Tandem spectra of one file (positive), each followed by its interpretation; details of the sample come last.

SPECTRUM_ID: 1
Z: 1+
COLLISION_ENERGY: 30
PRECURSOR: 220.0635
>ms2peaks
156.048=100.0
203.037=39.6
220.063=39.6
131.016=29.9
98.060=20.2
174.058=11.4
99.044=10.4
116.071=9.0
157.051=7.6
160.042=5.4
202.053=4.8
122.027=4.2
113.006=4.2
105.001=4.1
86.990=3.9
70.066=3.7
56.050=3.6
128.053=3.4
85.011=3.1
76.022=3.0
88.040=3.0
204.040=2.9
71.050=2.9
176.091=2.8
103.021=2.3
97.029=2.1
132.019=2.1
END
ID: C8H14NO4S+; most likely C8H13NO4S as [M+H]+. No structure assigned. Class: Carboxylic acids and derivatives. Estimated probability 0.90. tR 519 s.
Candidates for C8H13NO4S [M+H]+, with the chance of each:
  O=C(O)CCCC1NC(C(=O)O)CS1 (in silico), p=0.13
  something else, p=0.87
Peaks:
  220.063 C8H14NO4S+ (precursor)
  203.037 C8H11O4S+
  202.053 C8H12NO3S+
  174.058 C7H12NO2S+
  160.042 C6H10NO2S+
  156.048 C7H10NOS+
  131.016 C5H7O2S+
  122.027 C3H8NO2S+
  116.071 C5H10NO2+
  113.006 C5H5OS+
  105.001 C3H5O2S+
  99.044 C5H7O2+
  98.060 C5H8NO+

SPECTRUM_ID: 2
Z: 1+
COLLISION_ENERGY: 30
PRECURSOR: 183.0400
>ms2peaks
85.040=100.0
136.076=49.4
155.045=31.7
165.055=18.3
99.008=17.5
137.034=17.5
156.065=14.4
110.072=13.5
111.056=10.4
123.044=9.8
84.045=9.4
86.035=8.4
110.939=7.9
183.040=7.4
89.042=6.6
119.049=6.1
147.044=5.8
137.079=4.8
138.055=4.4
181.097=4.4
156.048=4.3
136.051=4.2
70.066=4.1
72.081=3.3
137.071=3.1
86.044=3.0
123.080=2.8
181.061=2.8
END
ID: Composition C7H7N2O4+; not identified further. Estimated probability 0.91. tR 521 s.
Candidates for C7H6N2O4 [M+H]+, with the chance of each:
  2,3-dihydroimidazo[1,2-b][1,4,2]dioxazocine-6,9-dione, O=C1C=CC(=O)ON2CCN=C2O1, p=0.09
  1,10a-dihydroimidazo[1,2-b][1,4,2]dioxazocine-6,9-dione, O=C1C=CC(=O)ON2C=CNC2O1, p=0.06
  O=C1C=CC(=O)ON2CCC(=N2)O1, p=0.06
  something else, p=0.79
Peaks:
  183.040 C7H7N2O4+ (precursor)
  155.045 C6H7N2O3+
  137.034 C6H5N2O2+
  111.056 C5H7N2O+
  99.008 C4H3O3+
  85.040 C3H5N2O+
  84.045 C4H6NO+

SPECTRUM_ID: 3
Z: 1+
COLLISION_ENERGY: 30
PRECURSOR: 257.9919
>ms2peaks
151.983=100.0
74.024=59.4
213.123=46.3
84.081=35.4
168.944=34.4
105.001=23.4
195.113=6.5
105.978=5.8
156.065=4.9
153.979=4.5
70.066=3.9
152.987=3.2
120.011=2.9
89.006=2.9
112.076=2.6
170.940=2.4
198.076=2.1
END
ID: C6H12NO4S3+; most likely C6H11NO4S3 as [M+H]+. No structure assigned. Estimated probability 0.99. tR 522 s.
Candidates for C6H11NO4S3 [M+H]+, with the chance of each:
  NC(CSSSCCC(=O)O)C(=O)O (in silico), p=0.13
  something else, p=0.87
Peaks:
  168.944 C3H5O2S3+
  153.979 C6H4NS2+
  151.983 C3H6NO2S2+
  105.978 C2H4NS2+
  105.001 C3H5O2S+
  84.081 C5H10N+
  74.024 C2H4NO2+

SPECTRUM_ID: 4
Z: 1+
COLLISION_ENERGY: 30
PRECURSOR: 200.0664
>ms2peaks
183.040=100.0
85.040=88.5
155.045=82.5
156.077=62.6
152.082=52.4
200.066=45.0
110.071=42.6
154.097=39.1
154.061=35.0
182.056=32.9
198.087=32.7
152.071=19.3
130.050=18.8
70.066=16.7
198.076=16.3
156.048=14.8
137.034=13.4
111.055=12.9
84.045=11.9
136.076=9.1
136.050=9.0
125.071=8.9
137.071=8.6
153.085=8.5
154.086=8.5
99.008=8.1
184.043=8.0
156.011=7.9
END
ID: C7H10N3O4+; most likely C7H9N3O4 as [M+H]+. No structure assigned. Estimated probability 0.85. tR 522 s.
Peaks:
  200.066 C7H10N3O4+ (precursor)
  183.040 C7H7N2O4+
  182.056 C7H8N3O3+
  156.077 C6H10N3O2+
  155.045 C6H7N2O3+
  154.061 C6H8N3O2+
  137.034 C6H5N2O2+
  136.050 C6H6N3O+
  130.050 C5H8NO3+
  125.071 C6H9N2O+
  111.055 C5H7N2O+
  110.071 C5H8N3+
  99.008 C4H3O3+
  85.040 C3H5N2O+
  84.045 C4H6NO+
  70.066 C4H8N+

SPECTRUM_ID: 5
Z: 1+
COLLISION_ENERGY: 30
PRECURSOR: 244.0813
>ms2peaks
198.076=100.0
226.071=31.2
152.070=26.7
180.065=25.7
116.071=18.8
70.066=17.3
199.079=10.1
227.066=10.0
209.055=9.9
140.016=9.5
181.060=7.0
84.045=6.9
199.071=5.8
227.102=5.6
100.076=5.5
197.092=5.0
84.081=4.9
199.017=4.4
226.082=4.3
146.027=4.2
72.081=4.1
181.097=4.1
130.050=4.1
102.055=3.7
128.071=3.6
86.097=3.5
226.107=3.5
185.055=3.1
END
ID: C10H14NO6+; most likely C10H13NO6 as [M+H]+. No structure assigned. Class: Carboxylic acids and derivatives. Estimated probability 0.97. tR 522 s.
Peaks:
  226.071 C10H12NO5+
  198.076 C9H12NO4+
  180.065 C9H10NO3+
  152.070 C8H10NO2+
  130.050 C5H8NO3+
  116.071 C5H10NO2+
  100.076 C5H10NO+
  84.081 C5H10N+
  84.045 C4H6NO+
  72.081 C4H10N+
  70.066 C4H8N+

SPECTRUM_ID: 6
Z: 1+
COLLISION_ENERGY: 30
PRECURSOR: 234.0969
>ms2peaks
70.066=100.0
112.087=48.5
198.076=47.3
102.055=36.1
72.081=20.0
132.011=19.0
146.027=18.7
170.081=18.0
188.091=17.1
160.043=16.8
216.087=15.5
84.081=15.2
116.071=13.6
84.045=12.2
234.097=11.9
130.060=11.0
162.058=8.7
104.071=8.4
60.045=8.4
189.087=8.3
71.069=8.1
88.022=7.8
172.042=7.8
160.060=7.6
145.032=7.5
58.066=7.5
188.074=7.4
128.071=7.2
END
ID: Composition C9H16NO6+; not identified further. Estimated probability 0.97. tR 523 s.
Candidates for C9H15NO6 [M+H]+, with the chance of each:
  3-[bis(2-carboxyethyl)amino]propanoic acid, O=C(O)CCN(CCC(=O)O)CCC(=O)O, p=0.14
  something else, p=0.86
Peaks:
  234.097 C9H16NO6+ (precursor)
  216.087 C9H14NO5+
  198.076 C9H12NO4+
  188.091 C8H14NO4+
  170.081 C8H12NO3+
  160.060 C6H10NO4+
  128.071 C6H10NO2+
  116.071 C5H10NO2+
  104.071 C4H10NO2+
  102.055 C4H8NO2+
  84.081 C5H10N+
  84.045 C4H6NO+
  72.081 C4H10N+
  70.066 C4H8N+
  60.045 C2H6NO+
  58.066 C3H8N+

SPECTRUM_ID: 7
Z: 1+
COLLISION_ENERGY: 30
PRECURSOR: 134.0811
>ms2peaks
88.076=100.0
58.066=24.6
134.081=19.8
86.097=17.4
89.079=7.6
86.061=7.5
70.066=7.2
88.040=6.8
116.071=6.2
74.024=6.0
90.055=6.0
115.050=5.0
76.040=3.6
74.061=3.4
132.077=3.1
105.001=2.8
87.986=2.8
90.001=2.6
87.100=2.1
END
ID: C5H12NO3+; most likely C5H11NO3 as [M+H]+. No structure assigned. Class: Carboxylic acids and derivatives. Estimated probability 0.97. tR 525 s.
Peaks:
  134.081 C5H12NO3+ (precursor)
  116.071 C5H10NO2+
  90.055 C3H8NO2+
  88.076 C4H10NO+
  88.040 C3H6NO2+
  86.061 C4H8NO+
  74.024 C2H4NO2+
  70.066 C4H8N+
  58.066 C3H8N+

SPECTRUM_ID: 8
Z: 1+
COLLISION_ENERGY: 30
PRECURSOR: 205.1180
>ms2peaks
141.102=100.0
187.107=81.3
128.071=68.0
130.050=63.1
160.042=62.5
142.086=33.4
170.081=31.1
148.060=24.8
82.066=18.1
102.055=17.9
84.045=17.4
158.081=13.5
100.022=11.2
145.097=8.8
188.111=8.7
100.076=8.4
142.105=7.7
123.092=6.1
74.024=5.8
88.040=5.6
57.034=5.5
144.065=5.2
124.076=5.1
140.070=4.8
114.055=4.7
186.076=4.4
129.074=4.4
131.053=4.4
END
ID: C8H17N2O4+; most likely C8H16N2O4 as [M+H]+. No structure assigned. Estimated probability 0.90. tR 525 s.
Candidates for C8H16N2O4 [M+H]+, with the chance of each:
  CC(CO)NC(CCC(N)=O)C(=O)O, p=0.10
  NCCCNC(CCC(=O)O)C(=O)O, p=0.08
  something else, p=0.82
Peaks:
  187.107 C8H15N2O3+
  170.081 C8H12NO3+
  158.081 C7H12NO3+
  148.060 C5H10NO4+
  145.097 C6H13N2O2+
  144.065 C6H10NO3+
  142.086 C7H12NO2+
  141.102 C7H13N2O+
  140.070 C7H10NO2+
  130.050 C5H8NO3+
  128.071 C6H10NO2+
  124.076 C7H10NO+
  123.092 C7H11N2+
  114.055 C5H8NO2+
  102.055 C4H8NO2+
  100.076 C5H10NO+
  88.040 C3H6NO2+
  84.045 C4H6NO+
  82.066 C5H8N+
  74.024 C2H4NO2+
  57.034 C3H5O+

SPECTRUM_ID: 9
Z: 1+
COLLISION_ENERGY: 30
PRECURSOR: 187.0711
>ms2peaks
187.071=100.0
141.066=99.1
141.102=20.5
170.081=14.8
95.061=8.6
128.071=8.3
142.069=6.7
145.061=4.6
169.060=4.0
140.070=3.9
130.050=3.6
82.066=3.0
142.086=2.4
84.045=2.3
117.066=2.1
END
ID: C7H11N2O4+; most likely C7H10N2O4 as [M+H]+. No structure assigned. Estimated probability 0.91. tR 525 s.
Peaks:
  187.071 C7H11N2O4+ (precursor)
  145.061 C5H9N2O3+
  141.066 C6H9N2O2+
  128.071 C6H10NO2+
  95.061 C5H7N2+

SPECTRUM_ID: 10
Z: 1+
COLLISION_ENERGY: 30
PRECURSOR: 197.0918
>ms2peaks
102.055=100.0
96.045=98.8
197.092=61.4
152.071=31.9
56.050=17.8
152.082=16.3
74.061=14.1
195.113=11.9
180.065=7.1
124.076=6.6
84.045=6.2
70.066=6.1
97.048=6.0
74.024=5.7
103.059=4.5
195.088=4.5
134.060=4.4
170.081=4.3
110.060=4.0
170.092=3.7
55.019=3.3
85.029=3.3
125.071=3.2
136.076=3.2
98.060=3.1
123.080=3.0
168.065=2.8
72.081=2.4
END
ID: Composition C9H13N2O3+; not identified further. Estimated probability 0.98. tR 525 s.
Peaks:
  197.092 C9H13N2O3+ (precursor)
  180.065 C9H10NO3+
  170.081 C8H12NO3+
  152.071 C8H10NO2+
  134.060 C8H8NO+
  124.076 C7H10NO+
  102.055 C4H8NO2+
  96.045 C5H6NO+
  84.045 C4H6NO+
  74.061 C3H8NO+
  74.024 C2H4NO2+
  70.066 C4H8N+
  56.050 C3H6N+

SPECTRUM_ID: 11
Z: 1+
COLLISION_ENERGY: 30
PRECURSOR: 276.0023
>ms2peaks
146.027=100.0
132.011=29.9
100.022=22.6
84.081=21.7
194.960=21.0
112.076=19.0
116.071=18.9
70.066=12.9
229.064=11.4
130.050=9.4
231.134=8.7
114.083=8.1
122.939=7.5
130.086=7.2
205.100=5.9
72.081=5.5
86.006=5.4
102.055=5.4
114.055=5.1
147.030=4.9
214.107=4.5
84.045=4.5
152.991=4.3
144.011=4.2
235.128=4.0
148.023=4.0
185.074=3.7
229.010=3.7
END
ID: Composition C6H14NO5S3+; not identified further. This ion alone may not settle the call. Estimated probability 0.97. tR 526 s.
Peaks:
  194.960 C5H7O2S3+
  146.027 C5H8NO2S+
  144.011 C5H6NO2S+
  132.011 C4H6NO2S+
  130.086 C6H12NO2+
  130.050 C5H8NO3+
  116.071 C5H10NO2+
  114.055 C5H8NO2+
  112.076 C6H10NO+
  102.055 C4H8NO2+
  100.022 C4H6NS+
  86.006 C3H4NS+
  84.081 C5H10N+
  84.045 C4H6NO+
  72.081 C4H10N+
  70.066 C4H8N+

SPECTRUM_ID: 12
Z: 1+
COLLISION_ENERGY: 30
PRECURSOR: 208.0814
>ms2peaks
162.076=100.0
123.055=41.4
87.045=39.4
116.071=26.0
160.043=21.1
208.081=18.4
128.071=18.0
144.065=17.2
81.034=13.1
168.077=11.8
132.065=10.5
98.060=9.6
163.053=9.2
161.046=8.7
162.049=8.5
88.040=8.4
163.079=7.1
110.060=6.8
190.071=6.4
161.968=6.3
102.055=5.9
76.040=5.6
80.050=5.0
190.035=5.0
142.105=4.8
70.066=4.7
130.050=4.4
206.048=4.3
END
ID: C7H14NO6+; most likely C7H13NO6 as [M+H]+. No structure assigned. Estimated probability 0.96. tR 527 s.
Peaks:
  208.081 C7H14NO6+ (precursor)
  190.071 C7H12NO5+
  162.076 C6H12NO4+
  144.065 C6H10NO3+
  132.065 C5H10NO3+
  130.050 C5H8NO3+
  128.071 C6H10NO2+
  116.071 C5H10NO2+
  110.060 C6H8NO+
  102.055 C4H8NO2+
  98.060 C5H8NO+
  88.040 C3H6NO2+
  87.045 C4H7O2+
  81.034 C5H5O+
  80.050 C5H6N+
  76.040 C2H6NO2+
  70.066 C4H8N+

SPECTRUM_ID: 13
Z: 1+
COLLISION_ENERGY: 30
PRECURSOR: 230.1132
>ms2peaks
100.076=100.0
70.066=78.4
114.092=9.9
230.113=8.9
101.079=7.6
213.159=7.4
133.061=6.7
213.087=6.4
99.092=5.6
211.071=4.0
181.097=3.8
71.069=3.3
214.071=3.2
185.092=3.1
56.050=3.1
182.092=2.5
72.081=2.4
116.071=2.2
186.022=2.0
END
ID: C9H16N3O4+; most likely C9H15N3O4 as [M+H]+. No structure assigned. Estimated probability 0.98. tR 527 s.
Candidates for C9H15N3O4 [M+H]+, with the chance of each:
  prolylasparagine, NC(=O)CC(NC(=O)C1CCCN1)C(=O)O, p=0.43
  Pro-Gly-Gly, O=C(O)CNC(=O)CNC(=O)C1CCCN1, p=0.04
  something else, p=0.53
Peaks:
  230.113 C9H16N3O4+ (precursor)
  213.087 C9H13N2O4+
  133.061 C4H9N2O3+
  114.092 C6H12NO+
  100.076 C5H10NO+
  99.092 C5H11N2+
  70.066 C4H8N+

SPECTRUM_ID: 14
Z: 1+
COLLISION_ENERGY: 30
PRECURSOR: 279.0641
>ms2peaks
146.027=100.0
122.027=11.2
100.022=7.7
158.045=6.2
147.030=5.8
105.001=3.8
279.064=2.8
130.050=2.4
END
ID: Ion C9H15N2O6S+; neutral C9H14N2O6S, RDBE 4; structure open. tR 528 s.
Peaks:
  279.064 C9H15N2O6S+ (precursor)
  158.045 C6H8NO4+
  146.027 C5H8NO2S+
  122.027 C3H8NO2S+
  100.022 C4H6NS+

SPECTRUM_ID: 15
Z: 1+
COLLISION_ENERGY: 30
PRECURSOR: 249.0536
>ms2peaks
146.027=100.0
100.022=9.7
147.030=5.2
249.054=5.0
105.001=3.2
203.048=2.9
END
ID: C8H13N2O5S+; most likely C8H12N2O5S as [M+H]+. No structure assigned. Estimated probability 1.00. tR 529 s.
Candidates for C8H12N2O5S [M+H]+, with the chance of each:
  CC1(C(=O)NCC(=O)O)NC(C(=O)O)CS1 (in silico), p=0.16
  O=C(O)CNC(=O)C1CSCC(C(=O)O)N1 (in silico), p=0.03
  something else, p=0.81
Peaks:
  249.054 C8H13N2O5S+ (precursor)
  146.027 C5H8NO2S+
  100.022 C4H6NS+

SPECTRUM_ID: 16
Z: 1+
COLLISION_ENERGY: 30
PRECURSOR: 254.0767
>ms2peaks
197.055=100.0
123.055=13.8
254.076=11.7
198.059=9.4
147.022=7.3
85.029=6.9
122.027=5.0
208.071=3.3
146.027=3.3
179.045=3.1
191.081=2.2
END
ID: C10H12N3O5+; most likely C10H11N3O5 as [M+H]+. No structure assigned. Estimated probability 0.85. tR 529 s.
Candidates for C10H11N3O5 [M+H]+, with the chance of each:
  O=C(O)CNC(=O)c1c(O)nc2n(c1=O)CCC2 (in silico), p=0.15
  O=C(O)CNC(=O)c1c(O)c2c([nH]c1=O)CNC2, p=0.03
  something else, p=0.82
Peaks:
  254.076 C10H12N3O5+ (precursor)
  197.055 C8H9N2O4+
  123.055 C6H7N2O+
  85.029 C4H5O2+

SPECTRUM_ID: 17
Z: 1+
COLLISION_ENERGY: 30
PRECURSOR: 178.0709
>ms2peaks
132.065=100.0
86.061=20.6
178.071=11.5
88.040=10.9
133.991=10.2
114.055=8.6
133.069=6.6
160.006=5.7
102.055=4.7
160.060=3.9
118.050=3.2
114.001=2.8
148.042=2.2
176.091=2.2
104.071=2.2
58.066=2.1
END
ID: C6H12NO5+; most likely C6H11NO5 as [M+H]+. No structure assigned. Estimated probability 0.99. tR 530 s.
Candidates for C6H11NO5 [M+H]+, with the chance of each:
  2-(carboxymethylamino)-3-hydroxybutanoic acid, CC(O)C(NCC(=O)O)C(=O)O, p=0.13
  something else, p=0.87
Peaks:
  178.071 C6H12NO5+ (precursor)
  132.065 C5H10NO3+
  114.055 C5H8NO2+
  102.055 C4H8NO2+
  88.040 C3H6NO2+
  86.061 C4H8NO+

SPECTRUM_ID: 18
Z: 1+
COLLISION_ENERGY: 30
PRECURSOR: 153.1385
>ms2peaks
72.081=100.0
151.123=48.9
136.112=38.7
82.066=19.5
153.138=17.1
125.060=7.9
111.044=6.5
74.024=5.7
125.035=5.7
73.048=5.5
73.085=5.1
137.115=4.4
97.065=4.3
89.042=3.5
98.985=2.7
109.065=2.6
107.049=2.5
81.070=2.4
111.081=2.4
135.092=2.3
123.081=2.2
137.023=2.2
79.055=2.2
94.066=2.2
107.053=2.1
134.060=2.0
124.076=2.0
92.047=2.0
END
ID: Composition C9H17N2+; not identified further. Estimated probability 0.99. tR 531 s.
Peaks:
  153.138 C9H17N2+ (precursor)
  136.112 C9H14N+
  82.066 C5H8N+
  72.081 C4H10N+

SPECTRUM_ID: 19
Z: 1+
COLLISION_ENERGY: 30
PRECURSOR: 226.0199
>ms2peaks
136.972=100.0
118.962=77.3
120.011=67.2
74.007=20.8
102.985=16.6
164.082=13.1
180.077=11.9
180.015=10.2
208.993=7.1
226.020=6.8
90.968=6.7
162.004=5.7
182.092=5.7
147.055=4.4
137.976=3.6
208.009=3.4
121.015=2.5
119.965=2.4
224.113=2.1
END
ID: C6H12NO4S2+; most likely C6H11NO4S2 as [M+H]+. No structure assigned. Estimated probability 0.95. tR 532 s.
Candidates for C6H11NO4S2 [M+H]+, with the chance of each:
  2-amino-3-(2-carboxyethyldisulfanyl)propanoic acid, NC(CSSCCC(=O)O)C(=O)O (in silico), p=0.21
  2-amino-3-(1-carboxyethyldisulfanyl)propanoic acid, CC(SSCC(N)C(=O)O)C(=O)O, p=0.04
  something else, p=0.75
Peaks:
  226.020 C6H12NO4S2+ (precursor)
  208.993 C6H9O4S2+
  180.015 C5H10NO2S2+
  162.004 C5H8NOS2+
  136.972 C3H5O2S2+
  120.011 C3H6NO2S+
  118.962 C3H3OS2+
  102.985 C3H3O2S+
  90.968 C2H3S2+
  74.007 C2H4NS+

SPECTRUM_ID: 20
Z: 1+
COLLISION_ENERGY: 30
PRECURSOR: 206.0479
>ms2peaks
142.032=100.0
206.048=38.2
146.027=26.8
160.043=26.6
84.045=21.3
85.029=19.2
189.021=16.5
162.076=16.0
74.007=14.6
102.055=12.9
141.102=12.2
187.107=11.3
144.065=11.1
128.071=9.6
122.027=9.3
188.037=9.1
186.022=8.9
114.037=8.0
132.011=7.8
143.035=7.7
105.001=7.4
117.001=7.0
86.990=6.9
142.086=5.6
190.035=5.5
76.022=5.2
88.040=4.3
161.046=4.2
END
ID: C7H12NO4S+; most likely C7H11NO4S as [M+H]+. No structure assigned. Estimated probability 0.82. tR 532 s.
Candidates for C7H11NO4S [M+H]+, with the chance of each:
  O=C(O)CCC1NC(C(=O)O)CS1 (in silico), p=0.08
  O=C(O)CC1CNC(C(=O)O)CS1 (in silico), p=0.04
  NC(CSC1COC(=O)C1)C(=O)O (in silico), p=0.03
  something else, p=0.85
Peaks:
  206.048 C7H12NO4S+ (precursor)
  189.021 C7H9O4S+
  188.037 C7H10NO3S+
  162.076 C6H12NO4+
  160.043 C6H10NO2S+
  146.027 C5H8NO2S+
  144.065 C6H10NO3+
  142.086 C7H12NO2+
  142.032 C6H8NOS+
  132.011 C4H6NO2S+
  128.071 C6H10NO2+
  122.027 C3H8NO2S+
  117.001 C4H5O2S+
  114.037 C5H8NS+
  105.001 C3H5O2S+
  102.055 C4H8NO2+
  88.040 C3H6NO2+
  86.990 C3H3OS+
  85.029 C4H5O2+
  84.045 C4H6NO+
  76.022 C2H6NS+
  74.007 C2H4NS+

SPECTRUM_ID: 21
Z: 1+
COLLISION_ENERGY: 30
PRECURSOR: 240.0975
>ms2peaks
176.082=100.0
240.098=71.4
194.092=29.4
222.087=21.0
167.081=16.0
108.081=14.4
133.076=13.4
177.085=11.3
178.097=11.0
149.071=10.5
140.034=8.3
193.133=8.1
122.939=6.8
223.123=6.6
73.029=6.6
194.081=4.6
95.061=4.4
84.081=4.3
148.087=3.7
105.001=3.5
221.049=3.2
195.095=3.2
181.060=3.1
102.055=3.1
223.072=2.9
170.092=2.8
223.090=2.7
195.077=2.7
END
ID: Composition C10H14N3O4+; not identified further. Estimated probability 0.99. tR 532 s.
Peaks:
  240.098 C10H14N3O4+ (precursor)
  222.087 C10H12N3O3+
  194.092 C9H12N3O2+
  178.097 C9H12N3O+
  176.082 C9H10N3O+
  167.081 C8H11N2O2+
  149.071 C8H9N2O+
  140.034 C6H6NO3+
  133.076 C8H9N2+
  108.081 C7H10N+
  95.061 C5H7N2+
  84.081 C5H10N+
  73.029 C3H5O2+

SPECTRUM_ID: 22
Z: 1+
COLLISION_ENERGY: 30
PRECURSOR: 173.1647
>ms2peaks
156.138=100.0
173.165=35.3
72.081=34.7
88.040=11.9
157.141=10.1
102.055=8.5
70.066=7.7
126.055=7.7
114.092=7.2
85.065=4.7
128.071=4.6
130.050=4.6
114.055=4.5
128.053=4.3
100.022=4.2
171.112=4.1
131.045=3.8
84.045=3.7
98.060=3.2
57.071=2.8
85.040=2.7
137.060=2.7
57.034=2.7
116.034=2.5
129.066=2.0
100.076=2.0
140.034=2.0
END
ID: C9H21N2O+; most likely C9H20N2O as [M+H]+. No structure assigned. Estimated probability 0.98. tR 532 s.
Peaks:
  173.165 C9H21N2O+ (precursor)
  156.138 C9H18NO+
  114.092 C6H12NO+
  85.065 C5H9O+
  72.081 C4H10N+
  70.066 C4H8N+

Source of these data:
Species: Mus musculus gut microbiota
Acquired on: Thermo Q Exactive Orbitrap
This injection: material: culture medium of fecal microbiota; time: 24 h; treatment: 13C-cellulose; dose: 4 g/L; method: HILIC positive mode; matrix: Media
Title: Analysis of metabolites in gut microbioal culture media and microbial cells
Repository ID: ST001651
